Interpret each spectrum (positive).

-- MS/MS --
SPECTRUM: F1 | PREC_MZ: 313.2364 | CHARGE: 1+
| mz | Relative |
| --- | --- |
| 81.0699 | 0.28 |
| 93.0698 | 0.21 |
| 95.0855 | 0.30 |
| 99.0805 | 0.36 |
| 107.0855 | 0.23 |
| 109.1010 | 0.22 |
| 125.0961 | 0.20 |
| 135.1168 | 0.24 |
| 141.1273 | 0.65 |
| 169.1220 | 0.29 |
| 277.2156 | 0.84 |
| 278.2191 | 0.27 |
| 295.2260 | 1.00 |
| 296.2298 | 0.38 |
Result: Ion formula C18H33O4+; adduct and structure open. Confidence 1.00. RT 0.5 min.
Peaks: m/z 81.0699 C6H9+; m/z 93.0698 C7H9+; m/z 95.0855 C7H11+; m/z 99.0805 C6H11O+; m/z 107.0855 C8H11+; m/z 109.1010 C8H13+; m/z 125.0961 C8H13O+; m/z 135.1168 C10H15+; m/z 141.1273 C9H17O+; m/z 169.1220 C10H17O2+; m/z 277.2156 C18H29O2+ loss of 2 H2O; m/z 295.2260 C18H31O3+ loss of H2O

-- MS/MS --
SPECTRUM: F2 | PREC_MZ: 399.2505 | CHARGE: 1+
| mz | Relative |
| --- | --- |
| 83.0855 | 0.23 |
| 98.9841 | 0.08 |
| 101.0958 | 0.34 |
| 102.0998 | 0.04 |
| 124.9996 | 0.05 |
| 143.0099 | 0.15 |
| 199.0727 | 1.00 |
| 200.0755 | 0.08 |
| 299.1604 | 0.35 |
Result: Putatively Tri(butoxyethyl)phosphate (C18H39O7P, [M+H]+): CCCCOCCOP(=O)(OCCOCCCC)OCCOCCCC Stereochemistry is not determined. Compound class: Organic acids and derivatives > Organic phosphoric acids and derivatives. RT 0.5 min.
Peaks: m/z 83.0855 C6H11+; m/z 98.9841 H4O4P+; m/z 101.0958 C6H13O+ from *CCOCCCC; m/z 124.9996 C2H6O4P+; m/z 143.0099 C2H8O5P+; m/z 199.0727 C6H16O5P+

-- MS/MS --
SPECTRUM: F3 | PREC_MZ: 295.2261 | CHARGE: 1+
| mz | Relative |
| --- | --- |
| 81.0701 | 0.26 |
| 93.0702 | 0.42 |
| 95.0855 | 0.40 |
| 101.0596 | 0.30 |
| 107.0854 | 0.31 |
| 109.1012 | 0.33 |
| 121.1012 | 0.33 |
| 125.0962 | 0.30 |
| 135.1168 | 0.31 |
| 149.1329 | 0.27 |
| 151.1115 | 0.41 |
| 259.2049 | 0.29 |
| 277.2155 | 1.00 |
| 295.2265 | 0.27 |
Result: Tentative: FA 18:3;O (C18H30O3, [M+H]+). Class: fatty acid. Possibly an in-source product of F1. RT 0.5 min.
Peaks: m/z 81.0701 C6H9+; m/z 93.0702 C7H9+; m/z 95.0855 C7H11+; m/z 107.0854 C8H11+; m/z 109.1012 C8H13+; m/z 121.1012 C9H13+; m/z 125.0962 C8H13O+; m/z 135.1168 C10H15+; m/z 149.1329 C11H17+; m/z 151.1115 C10H15O+; m/z 259.2049 C18H27O+ loss of 2 H2O; m/z 277.2155 C18H29O2+ loss of H2O; m/z 295.2265 precursor

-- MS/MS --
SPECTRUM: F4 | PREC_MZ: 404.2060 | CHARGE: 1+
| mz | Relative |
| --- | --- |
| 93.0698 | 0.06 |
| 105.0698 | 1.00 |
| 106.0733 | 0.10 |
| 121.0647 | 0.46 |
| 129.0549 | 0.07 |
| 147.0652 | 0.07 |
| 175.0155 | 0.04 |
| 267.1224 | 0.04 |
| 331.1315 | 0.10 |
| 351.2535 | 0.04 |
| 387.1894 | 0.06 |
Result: Likely formula C22H26O6 ([M+NH4]+, ion C22H30NO6+). Confidence 0.94. RT 0.5 min.
Peaks: m/z 93.0698 C7H9+; m/z 105.0698 C8H9+; m/z 121.0647 C8H9O+; m/z 129.0549 C6H9O3+; m/z 147.0652 C6H11O4+
Possible structures for C22H26O6 [M+NH4]+ (probability): Cc1ccc(C2OC3COC(c4ccc(C)cc4)OC3C(C(O)CO)O2)cc1 0.47; Cc1ccc(C2OCC(C(O)C(O)C3COC(c4ccc(C)cc4)O3)O2)cc1 0.09; Cc1ccccc1C1OC2COC(c3ccccc3C)OC2C(C(O)CO)O1 0.04; Cc1ccc(C2OCC(C3OC(c4ccc(C)cc4)OC3C(O)CO)O2)cc1 0.03; other 0.37

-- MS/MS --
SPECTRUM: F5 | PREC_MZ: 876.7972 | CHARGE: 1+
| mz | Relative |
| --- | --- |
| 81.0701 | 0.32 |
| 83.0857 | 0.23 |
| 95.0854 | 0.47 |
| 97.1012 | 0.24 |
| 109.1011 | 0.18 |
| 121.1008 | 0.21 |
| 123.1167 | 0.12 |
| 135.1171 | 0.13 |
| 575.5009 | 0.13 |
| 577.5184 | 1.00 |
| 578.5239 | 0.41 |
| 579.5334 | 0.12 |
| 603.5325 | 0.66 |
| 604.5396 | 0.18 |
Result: Level 3: TG 52:2 | C55H102O6 | [M+NH4]+. Only the total of carbons and double bonds is known. RT 0.6 min.
Peaks: m/z 81.0701 C6H9+; m/z 83.0857 C6H11+; m/z 95.0854 C7H11+; m/z 97.1012 C7H13+; m/z 109.1011 C8H13+; m/z 121.1008 C9H13+; m/z 123.1167 C9H15+; m/z 135.1171 C10H15+; m/z 577.5184 C37H69O4+; m/z 579.5334 C37H71O4+; m/z 603.5325 C39H71O4+

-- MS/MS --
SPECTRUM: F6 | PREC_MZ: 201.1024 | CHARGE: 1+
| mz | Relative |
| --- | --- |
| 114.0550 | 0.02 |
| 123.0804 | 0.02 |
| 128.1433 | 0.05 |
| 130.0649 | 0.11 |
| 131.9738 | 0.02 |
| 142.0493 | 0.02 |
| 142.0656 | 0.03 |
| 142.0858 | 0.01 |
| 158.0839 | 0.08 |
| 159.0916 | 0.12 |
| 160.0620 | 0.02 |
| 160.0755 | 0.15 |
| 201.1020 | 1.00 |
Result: Ion formula C12H13N2O+; adduct and structure open. Confidence 0.99. RT 0.7 min.
Peaks: m/z 123.0804 C8H11O+ loss of C4H2N2; m/z 130.0649 C9H8N+ loss of C3H5NO; m/z 142.0656 C10H8N+ loss of C2H5NO; m/z 158.0839 C10H10N2+•; m/z 159.0916 C10H11N2+ loss of C2H2O; m/z 160.0755 C10H10NO+ loss of C2H3N; m/z 201.1020 precursor

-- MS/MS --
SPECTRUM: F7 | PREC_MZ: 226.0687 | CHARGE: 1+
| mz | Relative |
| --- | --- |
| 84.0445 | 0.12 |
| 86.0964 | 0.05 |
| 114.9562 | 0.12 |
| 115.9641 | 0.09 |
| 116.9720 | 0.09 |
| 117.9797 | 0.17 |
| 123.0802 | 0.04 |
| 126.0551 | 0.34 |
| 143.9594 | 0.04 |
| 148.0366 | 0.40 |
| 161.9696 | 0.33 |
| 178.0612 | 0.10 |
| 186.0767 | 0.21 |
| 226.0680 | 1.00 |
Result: Ion formula C8H13NNaO5+; adduct and structure open. Another ion of the same compound would help confirm this. Confidence 0.98. RT 0.7 min.
Peaks: m/z 84.0445 C4H6NO+; m/z 86.0964 C5H12N+; m/z 123.0802 C8H11O+; m/z 126.0551 C6H8NO2+; m/z 148.0366 C6H7NNaO2+ loss of C2H6O3; m/z 186.0767 C8H12NO4+ loss of HNaO; m/z 226.0680 precursor

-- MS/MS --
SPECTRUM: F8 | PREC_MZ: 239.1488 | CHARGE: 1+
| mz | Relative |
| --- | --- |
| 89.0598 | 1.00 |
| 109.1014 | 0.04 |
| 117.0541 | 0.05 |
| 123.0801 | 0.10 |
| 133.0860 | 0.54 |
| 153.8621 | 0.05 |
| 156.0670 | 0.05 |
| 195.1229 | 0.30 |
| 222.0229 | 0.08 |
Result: Ion formula C10H23O6+; adduct and structure open. Confidence 1.00. RT 0.7 min.
Peaks: m/z 89.0598 C4H9O2+; m/z 109.1014 C8H13+; m/z 117.0541 C5H9O3+; m/z 123.0801 C8H11O+; m/z 133.0860 C6H13O3+; m/z 195.1229 C8H19O5+ loss of C2H4O

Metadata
Source: Homo sapiens
Mass spectrometer: Q Exactive
Study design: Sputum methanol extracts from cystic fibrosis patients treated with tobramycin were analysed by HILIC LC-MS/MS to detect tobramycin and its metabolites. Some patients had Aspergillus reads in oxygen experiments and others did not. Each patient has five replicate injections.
Run details: material: sputum; extract: methanol, then water/methanol 4:1; treatment: tobramycin; aspergillus reads: present; clinical group: cystic fibrosis; method: HILIC positive DDA Q Exactive
Project: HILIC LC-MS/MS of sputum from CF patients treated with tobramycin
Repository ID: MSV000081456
